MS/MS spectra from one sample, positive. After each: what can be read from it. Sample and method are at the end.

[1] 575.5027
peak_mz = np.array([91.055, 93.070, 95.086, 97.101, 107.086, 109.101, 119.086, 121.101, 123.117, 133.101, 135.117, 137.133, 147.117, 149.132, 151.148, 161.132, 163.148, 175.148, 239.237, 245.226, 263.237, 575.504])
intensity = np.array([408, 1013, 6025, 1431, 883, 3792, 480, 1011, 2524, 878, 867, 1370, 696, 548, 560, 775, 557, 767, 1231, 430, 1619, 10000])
annotation = ["C7H7+", "C7H9+", "C7H11+", "C7H13+", "C8H11+", "C8H13+", "C9H11+", "C9H13+", "C9H15+", "C10H13+", "C10H15+", "C10H17+", "C11H15+", "C11H17+", "C11H19+", "C12H17+", "C12H19+", "C13H19+", "C16H31O+", "C18H29+", "C18H31O+", "C37H67O4+ (precursor)"]
Interpretation: Likely formula C37H68O5 ([M+H-H2O]+, ion C37H67O4+). Class: Glycerolipids. Retention time: 2608 s.

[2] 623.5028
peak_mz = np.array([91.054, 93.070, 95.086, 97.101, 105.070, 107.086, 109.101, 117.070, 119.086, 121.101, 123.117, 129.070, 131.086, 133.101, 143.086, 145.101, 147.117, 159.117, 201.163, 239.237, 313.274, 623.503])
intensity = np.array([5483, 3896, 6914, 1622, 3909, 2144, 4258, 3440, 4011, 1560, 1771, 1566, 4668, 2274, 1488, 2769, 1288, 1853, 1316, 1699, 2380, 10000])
annotation = ["C7H7+", "C7H9+", "C7H11+", "C7H13+", "C8H9+", "C8H11+", "C8H13+", "C9H9+", "C9H11+", "C9H13+", "C9H15+", "C10H9+", "C10H11+", "C10H13+", "C11H11+", "C11H13+", "C11H15+", "C12H15+", "C15H21+", "C16H31O+", "C19H37O3+", "C41H67O4+ (precursor)"]
Interpretation: Likely formula C41H68O5 ([M+H-H2O]+, ion C41H67O4+). Retention time: 2604 s.

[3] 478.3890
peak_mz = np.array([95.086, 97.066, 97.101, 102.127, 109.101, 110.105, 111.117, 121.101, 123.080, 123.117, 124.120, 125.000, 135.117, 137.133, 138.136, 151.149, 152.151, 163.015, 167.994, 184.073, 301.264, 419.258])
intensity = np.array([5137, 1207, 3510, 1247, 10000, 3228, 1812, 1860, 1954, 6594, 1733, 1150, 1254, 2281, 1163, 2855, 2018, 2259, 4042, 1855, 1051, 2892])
annotation = ["C7H11+", "C6H9O+", "C7H13+", "C6H16N+", "C8H13+", "", "C8H15+", "C9H13+", "C8H11O+", "C9H15+", "", "", "C10H15+", "C10H17+", "", "C11H19+", "", "", "", "", "", ""]
Interpretation: The ion is C29H52NO4+. Retention time: 2037 s.

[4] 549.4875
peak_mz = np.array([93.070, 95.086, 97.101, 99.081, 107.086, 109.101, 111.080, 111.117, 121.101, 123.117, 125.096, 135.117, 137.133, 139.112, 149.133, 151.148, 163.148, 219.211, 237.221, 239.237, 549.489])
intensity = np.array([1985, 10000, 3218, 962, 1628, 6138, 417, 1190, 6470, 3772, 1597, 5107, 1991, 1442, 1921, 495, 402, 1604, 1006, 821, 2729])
annotation = ["C7H9+", "C7H11+", "C7H13+", "C6H11O+", "C8H11+", "C8H13+", "C7H11O+", "C8H15+", "C9H13+", "C9H15+", "C8H13O+", "C10H15+", "C10H17+", "C9H15O+", "C11H17+", "C11H19+", "C12H19+", "C16H27+", "C16H29O+", "C16H31O+", "C35H65O4+ (precursor)"]
Interpretation: Likely formula C35H66O5 ([M+H-H2O]+, ion C35H65O4+). Class: Glycerolipids. Retention time: 2534 s.

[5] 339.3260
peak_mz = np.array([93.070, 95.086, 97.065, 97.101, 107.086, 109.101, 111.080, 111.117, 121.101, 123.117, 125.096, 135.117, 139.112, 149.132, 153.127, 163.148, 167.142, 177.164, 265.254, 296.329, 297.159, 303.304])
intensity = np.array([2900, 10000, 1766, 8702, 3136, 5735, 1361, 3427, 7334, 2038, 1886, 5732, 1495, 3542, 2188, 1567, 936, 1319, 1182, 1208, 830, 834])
annotation = ["C7H9+", "C7H11+", "C6H9O+", "C7H13+", "C8H11+", "C8H13+", "C7H11O+", "C8H15+", "C9H13+", "C9H15+", "C8H13O+", "C10H15+", "C9H15O+", "C11H17+ loss of C11H26O2", "C10H17O+ loss of C12H26O", "C12H19+ loss of C10H24O2", "", "C13H21+ loss of C9H22O2", "C18H33O+ loss of C4H10O", "", "", "C22H39+ loss of 2 H2O"]
Interpretation: The ion is C22H43O2+. Retention time: 2468 s.

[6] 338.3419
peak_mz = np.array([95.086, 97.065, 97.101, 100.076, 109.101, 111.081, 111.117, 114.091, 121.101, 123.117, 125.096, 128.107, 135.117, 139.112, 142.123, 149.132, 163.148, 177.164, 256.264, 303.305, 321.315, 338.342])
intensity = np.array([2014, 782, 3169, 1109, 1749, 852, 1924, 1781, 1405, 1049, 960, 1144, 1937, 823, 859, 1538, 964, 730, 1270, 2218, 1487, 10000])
annotation = ["C7H11+", "C6H9O+", "C7H13+", "C5H10NO+", "C8H13+", "C7H11O+", "C8H15+", "C6H12NO+", "C9H13+", "C9H15+", "C8H13O+", "C7H14NO+", "C10H15+", "C9H15O+ loss of C13H29N", "C8H16NO+ loss of C14H28", "C11H17+ loss of C11H27NO", "C12H19+ loss of C10H25NO", "C13H21+ loss of C9H23NO", "C16H34NO+ loss of C6H10", "C22H39+ loss of H2O + NH3", "C22H41O+ loss of NH3", "C22H44NO+ (precursor)"]
Interpretation: Likely formula C22H43NO ([M+H]+, ion C22H44NO+). Class: Fatty Acyls. Retention time: 2402 s.

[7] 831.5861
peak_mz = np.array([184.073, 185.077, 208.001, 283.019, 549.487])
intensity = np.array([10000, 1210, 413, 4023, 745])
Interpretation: Unknown. Retention time: 2518 s.

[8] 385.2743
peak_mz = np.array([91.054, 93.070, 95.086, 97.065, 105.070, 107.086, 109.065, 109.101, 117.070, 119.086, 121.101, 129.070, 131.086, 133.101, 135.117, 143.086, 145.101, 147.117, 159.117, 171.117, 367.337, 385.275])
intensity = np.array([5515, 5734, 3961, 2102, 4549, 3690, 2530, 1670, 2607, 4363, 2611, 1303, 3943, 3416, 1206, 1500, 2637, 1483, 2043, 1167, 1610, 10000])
annotation = ["C7H7+", "C7H9+", "C7H11+", "C6H9O+", "C8H9+", "C8H11+", "C7H9O+", "C8H13+", "C9H9+", "C9H11+", "C9H13+", "C10H9+", "C10H11+", "C10H13+", "C10H15+", "C11H11+", "C11H13+", "C11H15+", "C12H15+", "C13H15+", "", "C25H37O3+ (precursor)"]
Interpretation: The ion is C25H37O3+. Retention time: 2036 s.

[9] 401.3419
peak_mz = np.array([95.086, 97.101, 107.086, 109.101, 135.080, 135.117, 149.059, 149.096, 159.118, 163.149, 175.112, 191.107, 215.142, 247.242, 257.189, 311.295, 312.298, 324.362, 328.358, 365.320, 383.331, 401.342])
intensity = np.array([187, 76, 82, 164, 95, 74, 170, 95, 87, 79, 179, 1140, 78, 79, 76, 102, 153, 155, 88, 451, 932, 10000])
annotation = ["C7H11+", "C7H13+", "C8H11+", "C8H13+", "C9H11O+", "C10H15+", "C9H9O2+", "C10H13O+", "C12H15+", "C12H19+", "C12H15O+", "C12H15O2+", "C15H19O+ loss of C12H26O", "C18H31+ loss of C9H14O2", "C18H25O+ loss of C9H20O", "C20H39O2+ loss of C7H6", "", "", "", "C27H41+ loss of 2 H2O", "C27H43O+ loss of H2O", "C27H45O2+ (precursor)"]
Interpretation: The ion is C27H45O2+. Class: Steroids and steroid derivatives. Retention time: 2299 s.

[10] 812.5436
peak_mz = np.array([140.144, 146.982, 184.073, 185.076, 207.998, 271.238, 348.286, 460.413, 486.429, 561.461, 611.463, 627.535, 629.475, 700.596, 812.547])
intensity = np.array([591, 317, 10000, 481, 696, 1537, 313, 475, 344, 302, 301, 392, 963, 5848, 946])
annotation = ["C9H18N+", "", "C5H15NO4P+", "", "", "", "", "", "", "", "", "", "", "", "C44H79NO10P+ (precursor)"]
Interpretation: Likely formula C44H78NO10P ([M+H]+, ion C44H79NO10P+). Class: Glycerophospholipids. Retention time: 2181 s.

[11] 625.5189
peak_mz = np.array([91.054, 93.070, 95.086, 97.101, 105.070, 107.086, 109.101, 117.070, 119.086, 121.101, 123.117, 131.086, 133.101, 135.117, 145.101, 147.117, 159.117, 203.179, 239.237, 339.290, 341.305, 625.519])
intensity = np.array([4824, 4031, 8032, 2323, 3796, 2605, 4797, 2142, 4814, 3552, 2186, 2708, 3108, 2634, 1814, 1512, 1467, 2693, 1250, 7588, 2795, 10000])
annotation = ["C7H7+", "C7H9+", "C7H11+", "C7H13+", "C8H9+", "C8H11+", "C8H13+", "C9H9+", "C9H11+", "C9H13+", "C9H15+", "C10H11+", "C10H13+", "C10H15+", "C11H13+", "C11H15+", "C12H15+", "C15H23+", "C16H31O+", "C21H39O3+", "C21H41O3+", "C41H69O4+ (precursor)"]
Interpretation: Likely formula C41H70O5 ([M+H-H2O]+, ion C41H69O4+). Retention time: 2773 s.

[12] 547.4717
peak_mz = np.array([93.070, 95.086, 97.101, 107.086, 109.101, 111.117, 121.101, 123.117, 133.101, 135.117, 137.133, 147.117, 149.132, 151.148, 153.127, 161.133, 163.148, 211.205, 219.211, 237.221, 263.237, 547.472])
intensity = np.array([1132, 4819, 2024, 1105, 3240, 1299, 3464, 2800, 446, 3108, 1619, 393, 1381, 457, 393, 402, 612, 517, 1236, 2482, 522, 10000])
annotation = ["C7H9+", "C7H11+", "C7H13+", "C8H11+", "C8H13+", "C8H15+", "C9H13+", "C9H15+", "C10H13+", "C10H15+", "C10H17+", "C11H15+", "C11H17+", "C11H19+", "C10H17O+", "C12H17+", "C12H19+", "C14H27O+", "C16H27+", "C16H29O+", "C18H31O+", "C35H63O4+ (precursor)"]
Interpretation: Likely formula C35H64O5 ([M+H-H2O]+, ion C35H63O4+). Retention time: 2258 s.

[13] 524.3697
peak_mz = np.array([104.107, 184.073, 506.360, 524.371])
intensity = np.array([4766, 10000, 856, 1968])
annotation = ["C5H14NO+", "C5H15NO4P+", "C26H53NO6P+ loss of H2O", "C26H55NO7P+ (precursor)"]
Interpretation: Level 3: LPC 18:0 | C26H54NO7P | [M+H]+. Retention time: 2060 s.

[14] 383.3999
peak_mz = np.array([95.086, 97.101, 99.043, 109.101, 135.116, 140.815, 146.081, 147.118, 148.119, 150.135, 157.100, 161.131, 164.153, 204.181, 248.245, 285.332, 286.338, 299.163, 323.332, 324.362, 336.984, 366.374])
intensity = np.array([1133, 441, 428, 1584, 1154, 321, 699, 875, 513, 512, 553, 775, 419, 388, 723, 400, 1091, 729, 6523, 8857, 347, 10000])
annotation = ["C7H11+", "C7H13+", "", "C8H13+", "C10H15+", "", "", "C11H15+", "", "", "", "C12H17+", "", "", "", "", "", "", "C22H43O+ loss of C2H8N2", "C22H46N+ loss of C2H5NO", "", "C24H48NO+ loss of NH3"]
Interpretation: Likely formula C24H50N2O ([M+H]+, ion C24H51N2O+). Retention time: 2227 s.

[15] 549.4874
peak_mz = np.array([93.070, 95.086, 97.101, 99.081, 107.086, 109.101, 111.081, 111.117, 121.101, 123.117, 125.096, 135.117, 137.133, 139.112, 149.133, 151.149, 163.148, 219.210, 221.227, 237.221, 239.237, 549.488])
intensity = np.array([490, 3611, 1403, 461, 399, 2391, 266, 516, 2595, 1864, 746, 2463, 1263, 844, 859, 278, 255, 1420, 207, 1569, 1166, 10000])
annotation = ["C7H9+", "C7H11+", "C7H13+", "C6H11O+", "C8H11+", "C8H13+", "C7H11O+", "C8H15+", "C9H13+", "C9H15+", "C8H13O+", "C10H15+", "C10H17+", "C9H15O+", "C11H17+", "C11H19+", "C12H19+", "C16H27+", "C16H29+", "C16H29O+", "C16H31O+", "C35H65O4+ (precursor)"]
Interpretation: Likely formula C35H66O5 ([M+H-H2O]+, ion C35H65O4+). Class: Glycerolipids. Retention time: 2655 s.

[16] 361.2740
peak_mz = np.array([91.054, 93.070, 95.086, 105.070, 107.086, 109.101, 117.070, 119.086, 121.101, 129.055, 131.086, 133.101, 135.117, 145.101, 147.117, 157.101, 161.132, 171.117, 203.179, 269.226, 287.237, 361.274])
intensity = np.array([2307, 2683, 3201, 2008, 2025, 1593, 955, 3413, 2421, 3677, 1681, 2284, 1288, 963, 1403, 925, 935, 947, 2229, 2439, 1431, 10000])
annotation = ["C7H7+", "C7H9+", "C7H11+", "C8H9+", "C8H11+", "C8H13+", "C9H9+", "C9H11+", "C9H13+", "C6H9O3+", "C10H11+", "C10H13+", "C10H15+", "C11H13+", "C11H15+", "C12H13+", "C12H17+", "C13H15+ loss of C10H22O3", "C15H23+ loss of C8H14O3", "C20H29+ loss of C3H8O3", "C20H31O+ loss of C3H6O2", "C23H37O3+ (precursor)"]
Interpretation: The ion is C23H37O3+. Retention time: 2488 s.

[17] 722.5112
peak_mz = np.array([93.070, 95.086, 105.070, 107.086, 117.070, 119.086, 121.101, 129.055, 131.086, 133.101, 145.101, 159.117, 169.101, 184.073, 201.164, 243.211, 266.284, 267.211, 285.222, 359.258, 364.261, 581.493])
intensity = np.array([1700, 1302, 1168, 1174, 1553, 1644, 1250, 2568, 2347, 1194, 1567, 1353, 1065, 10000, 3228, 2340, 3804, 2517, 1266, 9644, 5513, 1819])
annotation = ["C7H9+", "C7H11+", "C8H9+", "C8H11+", "C9H9+", "C9H11+", "C9H13+", "C6H9O3+", "C10H11+", "C10H13+", "C11H13+", "C12H15+", "C13H13+", "C5H15NO4P+", "C15H21+", "C18H27+", "C18H36N+", "", "C20H29O+", "C23H35O3+", "", "C39H65O3+ loss of C2H8NO4P"]
Interpretation: The ion is C41H73NO7P+. Retention time: 2472 s.

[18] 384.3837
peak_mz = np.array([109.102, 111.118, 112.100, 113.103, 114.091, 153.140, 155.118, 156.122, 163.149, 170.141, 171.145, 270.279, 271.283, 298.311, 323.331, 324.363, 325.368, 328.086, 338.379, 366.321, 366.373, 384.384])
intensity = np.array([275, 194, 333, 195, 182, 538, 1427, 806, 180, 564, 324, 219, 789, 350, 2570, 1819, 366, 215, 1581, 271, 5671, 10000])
annotation = ["C8H13+", "", "", "", "", "", "", "", "", "", "", "", "", "C19H40NO+ loss of C5H10O", "C22H43O+ loss of C2H7NO", "C22H46N+ loss of C2H4O2", "", "", "C23H48N+ loss of CH2O2", "", "C24H48NO+ loss of H2O", "C24H50NO2+ (precursor)"]
Interpretation: The ion is C24H50NO2+. Retention time: 2333 s.

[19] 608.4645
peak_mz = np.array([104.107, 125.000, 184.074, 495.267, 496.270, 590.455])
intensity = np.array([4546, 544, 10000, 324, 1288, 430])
annotation = ["C5H14NO+", "C2H6O4P+", "C5H15NO4P+", "", "", "C32H65NO6P+ loss of H2O"]
Interpretation: Level 3: LPC 24:0 | C32H66NO7P | [M+H]+. Retention time: 2672 s.

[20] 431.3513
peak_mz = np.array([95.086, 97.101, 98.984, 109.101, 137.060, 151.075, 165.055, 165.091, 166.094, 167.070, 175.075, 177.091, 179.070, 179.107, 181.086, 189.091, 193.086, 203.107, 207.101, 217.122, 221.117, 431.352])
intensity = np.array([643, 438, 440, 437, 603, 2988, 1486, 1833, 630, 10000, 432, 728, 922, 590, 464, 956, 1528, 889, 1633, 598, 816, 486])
annotation = ["C7H11+", "C7H13+", "", "C8H13+", "C8H9O2+", "C9H11O2+", "C9H9O3+", "C10H13O2+", "", "C9H11O3+", "C11H11O2+", "C11H13O2+", "C10H11O3+", "C11H15O2+", "C10H13O3+", "C12H13O2+", "C11H13O3+", "C13H15O2+", "C12H15O3+", "C14H17O2+", "C13H17O3+", "C28H47O3+ (precursor)"]
Interpretation: Tentative composition C28H47O3+. Retention time: 2713 s.

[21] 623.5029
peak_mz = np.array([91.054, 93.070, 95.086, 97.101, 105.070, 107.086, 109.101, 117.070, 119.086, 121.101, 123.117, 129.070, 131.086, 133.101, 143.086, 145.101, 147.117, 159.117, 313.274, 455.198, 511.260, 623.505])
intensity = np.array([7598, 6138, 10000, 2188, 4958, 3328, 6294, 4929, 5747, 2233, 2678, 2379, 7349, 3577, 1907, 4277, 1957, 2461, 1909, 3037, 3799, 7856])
annotation = ["C7H7+", "C7H9+", "C7H11+", "C7H13+", "C8H9+", "C8H11+", "C8H13+", "C9H9+", "C9H11+", "C9H13+", "C9H15+", "C10H9+", "C10H11+", "C10H13+", "C11H11+", "C11H13+", "C11H15+", "C12H15+", "C19H37O3+", "", "", "C41H67O4+ (precursor)"]
Interpretation: Likely formula C41H68O5 ([M+H-H2O]+, ion C41H67O4+). Class: Glycerolipids. Retention time: 2543 s.

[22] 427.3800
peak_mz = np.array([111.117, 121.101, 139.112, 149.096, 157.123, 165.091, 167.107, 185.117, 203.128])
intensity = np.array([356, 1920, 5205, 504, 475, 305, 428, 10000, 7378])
annotation = ["", "C9H13+", "C9H15O+", "C10H13O+", "C9H17O2+", "", "C10H15O2+", "C10H17O3+", "C10H19O4+"]
Interpretation: Likely formula C26H50O4 ([M+H]+, ion C26H51O4+). Class: Fatty Acyls. Retention time: 2787 s.
Chance of each structure for C26H50O4 [M+H]+: bis (2ethylhexyl) sebacate, CCCCC(CC)COC(=O)CCCCCCCCC(=O)OCC(CC)CCCC 0.22 | Dioctyl sebacate, CCCCCCCCOC(=O)CCCCCCCCC(=O)OCCCCCCCC 0.09 | something else 0.69

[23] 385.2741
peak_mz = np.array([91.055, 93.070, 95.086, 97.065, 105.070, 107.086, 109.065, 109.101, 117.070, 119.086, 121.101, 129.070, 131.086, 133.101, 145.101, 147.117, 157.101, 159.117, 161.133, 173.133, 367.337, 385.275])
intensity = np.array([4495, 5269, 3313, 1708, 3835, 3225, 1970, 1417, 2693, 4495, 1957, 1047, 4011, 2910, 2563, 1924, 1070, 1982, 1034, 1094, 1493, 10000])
annotation = ["C7H7+", "C7H9+", "C7H11+", "C6H9O+", "C8H9+", "C8H11+", "C7H9O+", "C8H13+", "C9H9+", "C9H11+", "C9H13+", "C10H9+", "C10H11+", "C10H13+", "C11H13+", "C11H15+", "C12H13+", "C12H15+", "C12H17+", "C13H17+", "", "C25H37O3+ (precursor)"]
Interpretation: The ion is C25H37O3+. Retention time: 2099 s.

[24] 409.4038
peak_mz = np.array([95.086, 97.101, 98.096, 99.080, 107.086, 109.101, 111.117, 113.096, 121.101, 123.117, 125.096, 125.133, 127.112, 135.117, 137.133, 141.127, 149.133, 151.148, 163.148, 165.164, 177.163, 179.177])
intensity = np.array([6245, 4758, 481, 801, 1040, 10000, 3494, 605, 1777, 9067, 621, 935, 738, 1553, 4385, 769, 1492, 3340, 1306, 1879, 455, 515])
annotation = ["C7H11+", "C7H13+", "", "C6H11O+", "C8H11+", "C8H13+", "C8H15+", "C7H13O+", "C9H13+", "C9H15+", "C8H13O+", "C9H17+", "C8H15O+", "C10H15+", "C10H17+", "C9H17O+", "C11H17+", "C11H19+", "C12H19+", "C12H21+", "C13H21+", ""]
Interpretation: Likely formula C27H52O2 ([M+H]+, ion C27H53O2+). Retention time: 2132 s.

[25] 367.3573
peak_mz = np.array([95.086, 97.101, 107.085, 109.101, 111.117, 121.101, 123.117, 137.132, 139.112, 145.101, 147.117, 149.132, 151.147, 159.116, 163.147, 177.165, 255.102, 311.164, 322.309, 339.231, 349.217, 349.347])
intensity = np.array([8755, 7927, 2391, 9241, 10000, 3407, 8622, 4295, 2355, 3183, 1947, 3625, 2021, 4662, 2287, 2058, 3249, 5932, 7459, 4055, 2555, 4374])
annotation = ["C7H11+", "C7H13+", "C8H11+", "C8H13+", "C8H15+", "C9H13+", "C9H15+", "C10H17+", "C9H15O+", "", "C11H15+", "C11H17+", "C11H19+", "", "C12H19+", "C13H21+ loss of C11H26O2", "", "", "", "", "", "C24H45O+ loss of H2O"]
Interpretation: Likely formula C24H46O2 ([M+H]+, ion C24H47O2+). Retention time: 2363 s.

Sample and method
Organism or sample type: Mus musculus; MERS coronavirus
Mass spectrometer: LTQ Orbitrap Velos
Preparation in this study: MPLEx chloroform/methanol extraction of lung homogenate; lipid (organic) phase analysed by LC-MS/MS on an LTQ Orbitrap Velos, positive mode, HSS T3 column.
Material: lung
Method: lipidomics LC-MS/MS positive mode, LTQ Orbitrap Velos, HSS T3
Strain: C57BL/6J-hDPP4
Dose: 5x10^4 pfu
Treatment: icMERS-CoV MA1 infection, 5x10^4 pfu
Time: day 2
Dataset: Mouse lung lipidome response to an icMERS coronavirus MM001
MassIVE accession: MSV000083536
